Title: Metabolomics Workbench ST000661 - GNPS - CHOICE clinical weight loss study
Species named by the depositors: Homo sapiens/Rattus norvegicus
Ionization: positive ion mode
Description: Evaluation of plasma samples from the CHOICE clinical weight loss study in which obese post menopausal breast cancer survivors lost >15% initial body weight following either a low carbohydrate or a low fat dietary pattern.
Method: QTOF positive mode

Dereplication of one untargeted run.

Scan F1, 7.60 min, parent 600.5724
[252.2680]=4 <C17H34N+>
[262.2535]=8 <C18H32N+>
[264.2687]=48 <C18H34N+>
[282.2795]=7 <C18H36NO+>
[300.2623]=1
[340.2919]=2
[341.2931]=2
[565.5109]=6
[570.5577]=3
[575.5042]=1
[582.5621]=10 <C40H72NO+ (loss of H2O)>
[583.5214]=1
[598.6606]=1
[600.5718]=100 <precursor>
Annotation: Cer 18:1;O2/22:2, C40H75NO3, [M+H-H2O]+; ceramide by its class-specific fragments. Double-bond positions are not determined.

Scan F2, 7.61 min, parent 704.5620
[184.0745]=1 <C5H15NO4P+>
[294.3184]=4
[307.3002]=2
[313.2744]=68 <C19H37O3+>
[337.2736]=1
[341.3069]=4 <C21H41O3+>
[364.2623]=2
[392.2933]=35 <C20H43NO4P+>
[436.2867]=3
[466.3270]=1 <C23H49NO6P+>
[563.5374]=11
[686.5472]=4
[704.5607]=100 <precursor>
Annotation: C39H78NO7P, [M+H]+: PE O-34:1 or an isomer (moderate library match). Compound class: ether phosphatidylethanolamine.

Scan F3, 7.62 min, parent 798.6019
[184.0729]=19 <C5H15NO4P+>
[294.3138]=7
[389.3051]=28 <C25H41O3+>
[392.2909]=10 <C20H43NO4P+>
[439.3156]=2
[501.3568]=5 <C24H54O8P+>
[599.5026]=3
[655.5076]=3
[657.5843]=100 <C43H77O4+ (loss of C2H8NO4P)>
[780.6716]=5
[781.6010]=6
Annotation: Ion formula C45H85NO8P+; adduct and structure open. Class: Glycerophospholipids. Estimated probability 1.00.

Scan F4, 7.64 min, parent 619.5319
[263.2379]=2
[337.2738]=8 <C21H37O3+>
[339.2903]=9 <C21H39O3+>
[509.4709]=3 <C36H61O+ (loss of C3H10O4)>
[521.4576]=1
[527.4819]=15 <C36H63O2+ (loss of C3H8O3)>
[545.4922]=10 <C36H65O3+ (loss of C3H6O2)>
[583.5103]=1
[601.5195]=69 <C39H69O4+ (loss of H2O)>
[617.5713]=2
[619.5297]=100 <precursor>
Annotation: Ion formula C39H71O5+; adduct and structure open. Class: Glycerolipids. Estimated probability 1.00.

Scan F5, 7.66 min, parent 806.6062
[184.0729]=2 <C5H15NO4P+>
[385.2915]=2 <C29H37+>
[387.2783]=2
[389.3035]=19 <C25H41O3+>
[390.2777]=5
[415.3258]=2 <C30H41N+•>
[416.0170]=1
[417.3365]=18 <C27H45O3+>
[418.3093]=9
[509.3870]=3
[512.3154]=2 <C27H47NO6P+>
[665.5844]=13
[804.0500]=2
[806.6027]=100 <precursor>
Annotation: Ion formula C47H85NO7P+; adduct and structure open. Class: Glycerophospholipids. Estimated probability 0.99.

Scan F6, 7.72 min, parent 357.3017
[69.0787]=13
[79.0556]=18
[81.0706]=6 <C6H9+>
[95.0913]=14
[97.1046]=10
[121.1019]=36 <C9H13+>
[135.1165]=19 <C10H15+>
[149.1320]=16 <C11H17+>
[151.1474]=7 <C11H19+>
[247.2422]=45 <C18H31+ (loss of C3H10O4)>
[265.2543]=85 <C18H33O+ (loss of C3H8O3)>
[283.2615]=17
[339.2906]=98 <C21H39O3+ (loss of H2O)>
[357.3029]=100 <precursor>
Annotation: [M+H]+ of MG 18:1, C21H40O4. Estimated probability 0.94.

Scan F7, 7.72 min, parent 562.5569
[236.2414]=2
[250.2533]=11 <C17H32N+>
[252.2685]=5 <C17H34N+>
[264.2692]=61 <C18H34N+>
[268.2652]=2
[278.2894]=3
[282.2777]=7
[282.2990]=3
[298.3094]=3 <C19H40NO+>
[532.5523]=5
[544.5450]=15 <C37H70NO+ (loss of H2O)>
[560.7827]=1
[560.8679]=3
[562.5594]=100 <precursor>
Annotation: Ion formula C37H72NO2+; adduct and structure open. Class: Sphingolipids. Estimated probability 1.00.

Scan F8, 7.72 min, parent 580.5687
[250.2535]=11 <C17H32N+>
[252.2679]=5 <C17H34N+>
[264.2697]=44 <C18H34N+>
[278.2925]=3
[282.2805]=9 <C18H36NO+>
[298.3117]=3
[532.5491]=5 <C36H70NO+ (loss of CH4O2)>
[544.5484]=6 <C37H70NO+ (loss of 2 H2O)>
[562.5565]=100 <C37H72NO2+ (loss of H2O)>
Annotation: Lipid: Cer 18:1;O2/19:0 (C37H73NO3, [M+H]+).
